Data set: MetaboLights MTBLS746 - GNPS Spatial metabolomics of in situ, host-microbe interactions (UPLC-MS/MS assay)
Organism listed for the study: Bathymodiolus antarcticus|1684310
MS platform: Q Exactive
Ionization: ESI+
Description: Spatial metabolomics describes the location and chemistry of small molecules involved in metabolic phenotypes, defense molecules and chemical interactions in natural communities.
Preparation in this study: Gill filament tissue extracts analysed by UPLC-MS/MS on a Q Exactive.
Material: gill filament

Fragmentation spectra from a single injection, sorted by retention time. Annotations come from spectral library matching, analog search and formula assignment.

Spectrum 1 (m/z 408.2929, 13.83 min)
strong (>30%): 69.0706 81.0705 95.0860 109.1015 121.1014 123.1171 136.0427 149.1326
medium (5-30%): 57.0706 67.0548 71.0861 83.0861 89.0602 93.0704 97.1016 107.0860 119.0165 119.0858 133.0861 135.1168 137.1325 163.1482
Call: Likely formula C24H41NO2S ([M+H]+, ion C24H42NO2S+).
Structure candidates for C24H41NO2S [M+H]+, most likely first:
- COC(=O)C(N)CSCC=C(C)CCC=C(C)CCC=C(C)CCC=C(C)C (0.37)
- COC(=O)C(CS)NCC=C(C)CCC=C(C)CCC=C(C)CCC=C(C)C (0.04)
- COC(=O)C(N)CSC(C=C(C)CCC=C(C)C)CC=C(C)CCC=C(C)C (0.03)
- not listed (0.56)
Assigned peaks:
- m/z 163.1482 C12H19+
- m/z 149.1326 C11H17+
- m/z 137.1325 C10H17+
- m/z 136.0427 C4H10NO2S+
- m/z 135.1168 C10H15+
- m/z 123.1171 C9H15+
- m/z 121.1014 C9H13+
- m/z 119.0858 C9H11+
- m/z 119.0165 C4H7O2S+
- m/z 109.1015 C8H13+
- m/z 107.0860 C8H11+
- m/z 97.1016 C7H13+
- m/z 95.0860 C7H11+
- m/z 93.0704 C7H9+
- m/z 83.0861 C6H11+
- m/z 81.0705 C6H9+
- m/z 71.0861 C5H11+
- m/z 69.0706 C5H9+
- m/z 67.0548 C5H7+
- m/z 57.0706 C4H9+

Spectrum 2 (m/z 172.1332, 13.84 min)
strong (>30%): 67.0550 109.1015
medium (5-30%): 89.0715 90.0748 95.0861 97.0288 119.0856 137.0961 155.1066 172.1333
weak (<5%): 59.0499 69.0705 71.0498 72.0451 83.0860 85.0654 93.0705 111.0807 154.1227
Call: Ion formula C9H18NO2+; adduct and structure open.
Assigned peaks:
- m/z 172.1333 C9H18NO2+ precursor
- m/z 155.1066 C9H15O2+ (NH3 lost)
- m/z 137.0961 C9H13O+ (H2O + NH3 lost)
- m/z 119.0856 C9H11+ (2 H2O + NH3 lost)
- m/z 109.1015 C8H13+ (CH5NO2 lost)
- m/z 95.0861 C7H11+ (C2H7NO2 lost)
- m/z 67.0550 C5H7+

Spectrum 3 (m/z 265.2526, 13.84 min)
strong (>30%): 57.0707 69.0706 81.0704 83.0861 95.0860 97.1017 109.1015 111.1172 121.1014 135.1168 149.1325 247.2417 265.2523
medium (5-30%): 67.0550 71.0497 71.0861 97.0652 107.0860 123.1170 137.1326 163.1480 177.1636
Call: C18H34O2, seen as [M+H-H2O]+: FA 18:1. (fatty acid).
Assigned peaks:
- m/z 265.2523 C18H33O+ precursor
- m/z 177.1636 C13H21+ (C5H12O lost)
- m/z 163.1480 C12H19+
- m/z 149.1325 C11H17+
- m/z 137.1326 C10H17+
- m/z 135.1168 C10H15+
- m/z 123.1170 C9H15+
- m/z 121.1014 C9H13+
- m/z 111.1172 C8H15+
- m/z 109.1015 C8H13+
- m/z 107.0860 C8H11+
- m/z 97.1017 C7H13+
- m/z 97.0652 C6H9O+
- m/z 95.0860 C7H11+
- m/z 83.0861 C6H11+
- m/z 81.0704 C6H9+
- m/z 71.0861 C5H11+
- m/z 71.0497 C4H7O+
- m/z 69.0706 C5H9+
- m/z 67.0550 C5H7+
- m/z 57.0707 C4H9+

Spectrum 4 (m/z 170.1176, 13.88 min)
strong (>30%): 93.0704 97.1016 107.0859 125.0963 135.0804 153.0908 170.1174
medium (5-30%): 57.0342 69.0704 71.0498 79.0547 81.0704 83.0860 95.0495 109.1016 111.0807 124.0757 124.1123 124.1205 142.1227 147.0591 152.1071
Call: Ion formula C9H16NO2+; adduct and structure open.
Assigned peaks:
- m/z 170.1174 C9H16NO2+ precursor
- m/z 153.0908 C9H13O2+ (NH3 lost)
- m/z 152.1071 C9H14NO+ (H2O lost)
- m/z 142.1227 C8H16NO+ (CO lost)
- m/z 135.0804 C9H11O+ (H2O + NH3 lost)
- m/z 125.0963 C8H13O+ (CH3NO lost)
- m/z 124.1123 C8H14N+ (CH2O2 lost)
- m/z 124.0757 C7H10NO+ (C2H6O lost)
- m/z 111.0807 C7H11O+ (C2H5NO lost)
- m/z 109.1016 C8H13+ (CH3NO2 lost)
- m/z 107.0859 C8H11+ (CH5NO2 lost)
- m/z 97.1016 C7H13+ (C2H3NO2 lost)
- m/z 95.0495 C6H7O+ (C3H9NO lost)
- m/z 93.0704 C7H9+ (C2H7NO2 lost)
- m/z 83.0860 C6H11+ (C3H5NO2 lost)
- m/z 81.0704 C6H9+ (C3H7NO2 lost)
- m/z 79.0547 C6H7+ (C3H9NO2 lost)
- m/z 71.0498 C4H7O+ (C5H9NO lost)
- m/z 69.0704 C5H9+
- m/z 57.0342 C3H5O+

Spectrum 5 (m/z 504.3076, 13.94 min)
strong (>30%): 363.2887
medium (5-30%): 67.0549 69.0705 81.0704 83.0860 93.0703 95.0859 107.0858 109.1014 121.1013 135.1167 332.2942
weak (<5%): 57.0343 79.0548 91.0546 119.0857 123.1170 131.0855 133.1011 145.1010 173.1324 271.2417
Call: LPE 20:3, C25H46NO7P, [M+H]+; lysophosphatidylethanolamine by its class-specific fragments. Double-bond position and branching are not determined.
Assigned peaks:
- m/z 135.1167 C10H15+
- m/z 133.1011 C10H13+
- m/z 123.1170 C9H15+
- m/z 121.1013 C9H13+
- m/z 109.1014 C8H13+
- m/z 107.0858 C8H11+
- m/z 95.0859 C7H11+
- m/z 93.0703 C7H9+
- m/z 83.0860 C6H11+
- m/z 81.0704 C6H9+
- m/z 79.0548 C6H7+
- m/z 69.0705 C5H9+
- m/z 67.0549 C5H7+

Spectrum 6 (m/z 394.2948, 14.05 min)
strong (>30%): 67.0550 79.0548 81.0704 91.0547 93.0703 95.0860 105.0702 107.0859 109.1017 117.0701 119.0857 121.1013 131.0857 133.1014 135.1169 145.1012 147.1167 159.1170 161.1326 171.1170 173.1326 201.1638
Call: Ion formula C23H40NO4+; adduct and structure open.
Assigned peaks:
- m/z 201.1638 C15H21+
- m/z 173.1326 C13H17+
- m/z 171.1170 C13H15+
- m/z 161.1326 C12H17+
- m/z 159.1170 C12H15+
- m/z 147.1167 C11H15+
- m/z 145.1012 C11H13+
- m/z 135.1169 C10H15+
- m/z 133.1014 C10H13+
- m/z 131.0857 C10H11+
- m/z 121.1013 C9H13+
- m/z 119.0857 C9H11+
- m/z 117.0701 C9H9+
- m/z 109.1017 C8H13+
- m/z 107.0859 C8H11+
- m/z 105.0702 C8H9+
- m/z 95.0860 C7H11+
- m/z 93.0703 C7H9+
- m/z 91.0547 C7H7+
- m/z 81.0704 C6H9+
- m/z 79.0548 C6H7+
- m/z 67.0550 C5H7+

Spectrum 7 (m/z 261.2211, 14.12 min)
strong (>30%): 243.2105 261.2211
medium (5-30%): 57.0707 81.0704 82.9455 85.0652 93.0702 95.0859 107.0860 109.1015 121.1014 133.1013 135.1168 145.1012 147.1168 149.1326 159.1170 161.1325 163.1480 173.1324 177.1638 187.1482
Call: Ion formula C18H29O+; adduct and structure open. Likely class: Fatty Acyls.
Assigned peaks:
- m/z 261.2211 C18H29O+ precursor
- m/z 243.2105 C18H27+ (H2O lost)
- m/z 187.1482 C14H19+ (C4H10O lost)
- m/z 177.1638 C13H21+ (C5H8O lost)
- m/z 173.1324 C13H17+ (C5H12O lost)
- m/z 163.1480 C12H19+ (C6H10O lost)
- m/z 161.1325 C12H17+
- m/z 159.1170 C12H15+
- m/z 149.1326 C11H17+
- m/z 147.1168 C11H15+
- m/z 145.1012 C11H13+
- m/z 135.1168 C10H15+
- m/z 133.1013 C10H13+
- m/z 121.1014 C9H13+
- m/z 109.1015 C8H13+
- m/z 107.0860 C8H11+
- m/z 95.0859 C7H11+
- m/z 93.0702 C7H9+
- m/z 85.0652 C5H9O+
- m/z 81.0704 C6H9+
- m/z 57.0707 C4H9+

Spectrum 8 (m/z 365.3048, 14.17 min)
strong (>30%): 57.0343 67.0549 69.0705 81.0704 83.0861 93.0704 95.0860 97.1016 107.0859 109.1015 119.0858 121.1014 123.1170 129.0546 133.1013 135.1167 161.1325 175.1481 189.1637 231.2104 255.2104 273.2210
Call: Ion formula C23H41O3+; adduct and structure open.
Assigned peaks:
- m/z 231.2104 C17H27+
- m/z 189.1637 C14H21+
- m/z 175.1481 C13H19+
- m/z 161.1325 C12H17+
- m/z 135.1167 C10H15+
- m/z 133.1013 C10H13+
- m/z 129.0546 C6H9O3+
- m/z 123.1170 C9H15+
- m/z 121.1014 C9H13+
- m/z 119.0858 C9H11+
- m/z 109.1015 C8H13+
- m/z 107.0859 C8H11+
- m/z 97.1016 C7H13+
- m/z 95.0860 C7H11+
- m/z 93.0704 C7H9+
- m/z 83.0861 C6H11+
- m/z 81.0704 C6H9+
- m/z 69.0705 C5H9+
- m/z 67.0549 C5H7+
- m/z 57.0343 C3H5O+

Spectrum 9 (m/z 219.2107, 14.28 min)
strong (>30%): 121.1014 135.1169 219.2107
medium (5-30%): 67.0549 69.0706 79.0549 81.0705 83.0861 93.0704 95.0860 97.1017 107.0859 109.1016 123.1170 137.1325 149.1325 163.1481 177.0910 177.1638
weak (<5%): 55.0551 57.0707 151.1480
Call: Ion formula C16H27+; adduct and structure open.
Assigned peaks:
- m/z 219.2107 C16H27+ precursor
- m/z 177.1638 C13H21+ (C3H6 lost)
- m/z 163.1481 C12H19+ (C4H8 lost)
- m/z 151.1480 C11H19+ (C5H8 lost)
- m/z 149.1325 C11H17+ (C5H10 lost)
- m/z 137.1325 C10H17+ (C6H10 lost)
- m/z 135.1169 C10H15+ (C6H12 lost)
- m/z 123.1170 C9H15+ (C7H12 lost)
- m/z 121.1014 C9H13+ (C7H14 lost)
- m/z 109.1016 C8H13+
- m/z 107.0859 C8H11+
- m/z 97.1017 C7H13+
- m/z 95.0860 C7H11+
- m/z 93.0704 C7H9+
- m/z 83.0861 C6H11+
- m/z 81.0705 C6H9+
- m/z 79.0549 C6H7+
- m/z 69.0706 C5H9+
- m/z 67.0549 C5H7+

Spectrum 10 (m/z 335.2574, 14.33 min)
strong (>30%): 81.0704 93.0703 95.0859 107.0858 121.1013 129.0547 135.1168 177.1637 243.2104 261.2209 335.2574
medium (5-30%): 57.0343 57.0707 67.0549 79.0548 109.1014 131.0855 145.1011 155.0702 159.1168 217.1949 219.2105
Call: Ion formula C21H35O3+; adduct and structure open.
Assigned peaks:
- m/z 335.2574 C21H35O3+ precursor
- m/z 243.2104 C18H27+ (C3H8O3 lost)
- m/z 219.2105 C16H27+
- m/z 217.1949 C16H25+
- m/z 177.1637 C13H21+
- m/z 159.1168 C12H15+
- m/z 155.0702 C8H11O3+
- m/z 145.1011 C11H13+
- m/z 135.1168 C10H15+
- m/z 131.0855 C10H11+
- m/z 129.0547 C6H9O3+
- m/z 121.1013 C9H13+
- m/z 109.1014 C8H13+
- m/z 107.0858 C8H11+
- m/z 95.0859 C7H11+
- m/z 93.0703 C7H9+
- m/z 81.0704 C6H9+
- m/z 79.0548 C6H7+
- m/z 67.0549 C5H7+
- m/z 57.0707 C4H9+
- m/z 57.0343 C3H5O+

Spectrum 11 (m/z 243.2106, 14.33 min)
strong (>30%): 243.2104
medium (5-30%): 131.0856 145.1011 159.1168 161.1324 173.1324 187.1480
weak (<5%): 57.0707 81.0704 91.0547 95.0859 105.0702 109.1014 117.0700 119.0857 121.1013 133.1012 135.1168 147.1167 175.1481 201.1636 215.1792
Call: Ion formula C18H27+; adduct and structure open.
Structure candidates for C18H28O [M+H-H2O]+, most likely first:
- CCC=CCC=CCC=CC=CC(O)CC=CCC (in silico) (0.04)
- CCC=CCC=CC=CC(O)CC=CCC=CCC (in silico) (0.03)
- CCC=CCC=CCC=CCC=CC=CC(O)CC (in silico) (0.03)
- not listed (0.90)
Assigned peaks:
- m/z 243.2104 C18H27+ precursor
- m/z 215.1792 C16H23+ (C2H4 lost)
- m/z 201.1636 C15H21+ (C3H6 lost)
- m/z 187.1480 C14H19+ (C4H8 lost)
- m/z 175.1481 C13H19+ (C5H8 lost)
- m/z 173.1324 C13H17+ (C5H10 lost)
- m/z 161.1324 C12H17+ (C6H10 lost)
- m/z 159.1168 C12H15+ (C6H12 lost)
- m/z 147.1167 C11H15+ (C7H12 lost)
- m/z 145.1011 C11H13+ (C7H14 lost)
- m/z 135.1168 C10H15+
- m/z 133.1012 C10H13+
- m/z 131.0856 C10H11+
- m/z 121.1013 C9H13+
- m/z 119.0857 C9H11+
- m/z 117.0700 C9H9+
- m/z 109.1014 C8H13+
- m/z 105.0702 C8H9+
- m/z 95.0859 C7H11+
- m/z 91.0547 C7H7+
- m/z 81.0704 C6H9+
- m/z 57.0707 C4H9+

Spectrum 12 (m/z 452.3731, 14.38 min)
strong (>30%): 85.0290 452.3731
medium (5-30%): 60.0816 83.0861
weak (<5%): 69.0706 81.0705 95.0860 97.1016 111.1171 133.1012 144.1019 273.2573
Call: Ion formula C27H50NO4+; adduct and structure open.
Assigned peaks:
- m/z 452.3731 C27H50NO4+ precursor
- m/z 144.1019 C7H14NO2+
- m/z 97.1016 C7H13+
- m/z 85.0290 C4H5O2+
- m/z 83.0861 C6H11+
- m/z 69.0706 C5H9+
- m/z 60.0816 C3H10N+

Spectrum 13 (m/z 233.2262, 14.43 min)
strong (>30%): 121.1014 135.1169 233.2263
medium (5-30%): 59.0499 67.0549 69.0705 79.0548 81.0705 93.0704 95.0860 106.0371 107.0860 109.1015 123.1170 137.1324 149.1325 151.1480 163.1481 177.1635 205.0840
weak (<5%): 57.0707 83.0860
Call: Ion formula C17H29+; adduct and structure open.
Assigned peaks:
- m/z 233.2263 C17H29+ precursor
- m/z 177.1635 C13H21+ (C4H8 lost)
- m/z 163.1481 C12H19+ (C5H10 lost)
- m/z 151.1480 C11H19+ (C6H10 lost)
- m/z 149.1325 C11H17+ (C6H12 lost)
- m/z 137.1324 C10H17+ (C7H12 lost)
- m/z 135.1169 C10H15+ (C7H14 lost)
- m/z 123.1170 C9H15+
- m/z 121.1014 C9H13+
- m/z 109.1015 C8H13+
- m/z 107.0860 C8H11+
- m/z 95.0860 C7H11+
- m/z 93.0704 C7H9+
- m/z 83.0860 C6H11+
- m/z 81.0705 C6H9+
- m/z 79.0548 C6H7+
- m/z 69.0705 C5H9+
- m/z 67.0549 C5H7+
- m/z 57.0707 C4H9+

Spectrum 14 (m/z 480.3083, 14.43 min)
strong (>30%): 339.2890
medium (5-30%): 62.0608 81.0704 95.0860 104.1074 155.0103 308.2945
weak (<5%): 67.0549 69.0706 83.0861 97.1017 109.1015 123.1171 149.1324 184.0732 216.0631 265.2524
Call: [M+H]+ of LPE 18:1, C23H46NO7P (rule-based lipid annotation).
Assigned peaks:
- m/z 155.0103 C3H8O5P+
- m/z 109.1015 C8H13+
- m/z 95.0860 C7H11+
- m/z 83.0861 C6H11+
- m/z 81.0704 C6H9+
- m/z 62.0608 C2H8NO+

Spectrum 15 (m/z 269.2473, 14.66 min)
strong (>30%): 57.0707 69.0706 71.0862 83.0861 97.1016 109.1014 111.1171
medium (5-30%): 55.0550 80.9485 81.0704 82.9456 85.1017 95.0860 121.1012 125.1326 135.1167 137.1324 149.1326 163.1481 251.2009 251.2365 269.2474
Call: Ion formula C17H33O2+; adduct and structure open.
Structure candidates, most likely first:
- [(Z)-pentadec-11-enyl] acetate, CCCC=CCCCCCCCCCCOC(C)=O as [M+H]+ (0.09)
- CCCCCCCCCCCCCC(O)COC(C)=O as [M+H-H2O]+ (in silico) (0.04)
- not listed (0.87)
Assigned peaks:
- m/z 269.2474 C17H33O2+ precursor
- m/z 137.1324 C10H17+
- m/z 135.1167 C10H15+
- m/z 125.1326 C9H17+
- m/z 121.1012 C9H13+
- m/z 111.1171 C8H15+
- m/z 109.1014 C8H13+
- m/z 97.1016 C7H13+
- m/z 95.0860 C7H11+
- m/z 85.1017 C6H13+
- m/z 83.0861 C6H11+
- m/z 81.0704 C6H9+
- m/z 71.0862 C5H11+
- m/z 69.0706 C5H9+
- m/z 57.0707 C4H9+
- m/z 55.0550 C4H7+

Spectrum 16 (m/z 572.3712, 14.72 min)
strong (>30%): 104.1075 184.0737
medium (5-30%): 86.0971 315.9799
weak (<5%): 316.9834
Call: Lipid: LPC 22:4 (C30H54NO7P, [M+H]+).
Assigned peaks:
- m/z 184.0737 C5H15NO4P+
- m/z 104.1075 C5H14NO+
- m/z 86.0971 C5H12N+

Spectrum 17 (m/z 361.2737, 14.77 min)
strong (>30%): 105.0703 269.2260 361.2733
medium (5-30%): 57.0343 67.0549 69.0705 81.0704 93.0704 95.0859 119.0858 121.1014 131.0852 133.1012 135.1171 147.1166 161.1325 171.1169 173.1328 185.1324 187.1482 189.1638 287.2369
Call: Ion formula C23H37O3+; adduct and structure open.
Assigned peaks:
- m/z 361.2733 C23H37O3+ precursor
- m/z 287.2369 C20H31O+ (C3H6O2 lost)
- m/z 189.1638 C14H21+
- m/z 187.1482 C14H19+
- m/z 185.1324 C14H17+
- m/z 173.1328 C13H17+
- m/z 171.1169 C13H15+
- m/z 161.1325 C12H17+
- m/z 147.1166 C11H15+
- m/z 135.1171 C10H15+
- m/z 133.1012 C10H13+
- m/z 131.0852 C10H11+
- m/z 121.1014 C9H13+
- m/z 119.0858 C9H11+
- m/z 105.0703 C8H9+
- m/z 95.0859 C7H11+
- m/z 93.0704 C7H9+
- m/z 81.0704 C6H9+
- m/z 69.0705 C5H9+
- m/z 67.0549 C5H7+
- m/z 57.0343 C3H5O+

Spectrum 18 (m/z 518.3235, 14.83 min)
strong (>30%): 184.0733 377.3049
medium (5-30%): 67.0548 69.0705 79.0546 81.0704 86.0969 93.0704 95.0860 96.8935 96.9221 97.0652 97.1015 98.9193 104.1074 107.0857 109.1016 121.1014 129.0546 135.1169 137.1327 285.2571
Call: Ion formula C26H49NO7P+; adduct and structure open. Likely class: Glycerophospholipids.
Assigned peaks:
- m/z 377.3049 C24H41O3+
- m/z 184.0733 C5H15NO4P+
- m/z 137.1327 C10H17+
- m/z 135.1169 C10H15+
- m/z 129.0546 C6H9O3+
- m/z 121.1014 C9H13+
- m/z 109.1016 C8H13+
- m/z 107.0857 C8H11+
- m/z 104.1074 C5H14NO+
- m/z 97.1015 C7H13+
- m/z 97.0652 C6H9O+
- m/z 95.0860 C7H11+
- m/z 93.0704 C7H9+
- m/z 86.0969 C5H12N+
- m/z 81.0704 C6H9+
- m/z 79.0546 C6H7+
- m/z 69.0705 C5H9+
- m/z 67.0548 C5H7+

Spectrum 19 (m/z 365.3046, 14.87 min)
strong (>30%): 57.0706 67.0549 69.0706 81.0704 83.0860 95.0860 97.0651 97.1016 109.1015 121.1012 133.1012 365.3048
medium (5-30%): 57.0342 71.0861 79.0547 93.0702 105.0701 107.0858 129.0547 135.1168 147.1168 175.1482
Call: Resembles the [M+H-H2O]+ spectrum of MG 16:1 (m/z 311.2581); the precursor differs by +C4H6. Ion formula C23H41O3+. Treat the relationship as a lead only.
Assigned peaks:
- m/z 365.3048 C23H41O3+ precursor
- m/z 175.1482 C13H19+
- m/z 147.1168 C11H15+
- m/z 135.1168 C10H15+
- m/z 133.1012 C10H13+
- m/z 121.1012 C9H13+
- m/z 109.1015 C8H13+
- m/z 107.0858 C8H11+
- m/z 97.1016 C7H13+
- m/z 97.0651 C6H9O+
- m/z 95.0860 C7H11+
- m/z 93.0702 C7H9+
- m/z 83.0860 C6H11+
- m/z 81.0704 C6H9+
- m/z 79.0547 C6H7+
- m/z 71.0861 C5H11+
- m/z 69.0706 C5H9+
- m/z 67.0549 C5H7+
- m/z 57.0706 C4H9+
- m/z 57.0342 C3H5O+

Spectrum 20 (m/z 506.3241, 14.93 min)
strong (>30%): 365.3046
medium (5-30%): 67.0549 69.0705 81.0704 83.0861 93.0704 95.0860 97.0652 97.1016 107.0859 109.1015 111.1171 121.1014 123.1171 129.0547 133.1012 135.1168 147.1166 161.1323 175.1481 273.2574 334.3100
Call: lysophosphatidylethanolamine; LPE 20:2; C25H48NO7P; [M+H]+.
Assigned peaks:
- m/z 175.1481 C13H19+
- m/z 161.1323 C12H17+
- m/z 147.1166 C11H15+
- m/z 135.1168 C10H15+
- m/z 133.1012 C10H13+
- m/z 129.0547 C6H9O3+
- m/z 123.1171 C9H15+
- m/z 121.1014 C9H13+
- m/z 111.1171 C8H15+
- m/z 109.1015 C8H13+
- m/z 107.0859 C8H11+
- m/z 97.1016 C7H13+
- m/z 97.0652 C6H9O+
- m/z 95.0860 C7H11+
- m/z 93.0704 C7H9+
- m/z 83.0861 C6H11+
- m/z 81.0704 C6H9+
- m/z 69.0705 C5H9+
- m/z 67.0549 C5H7+
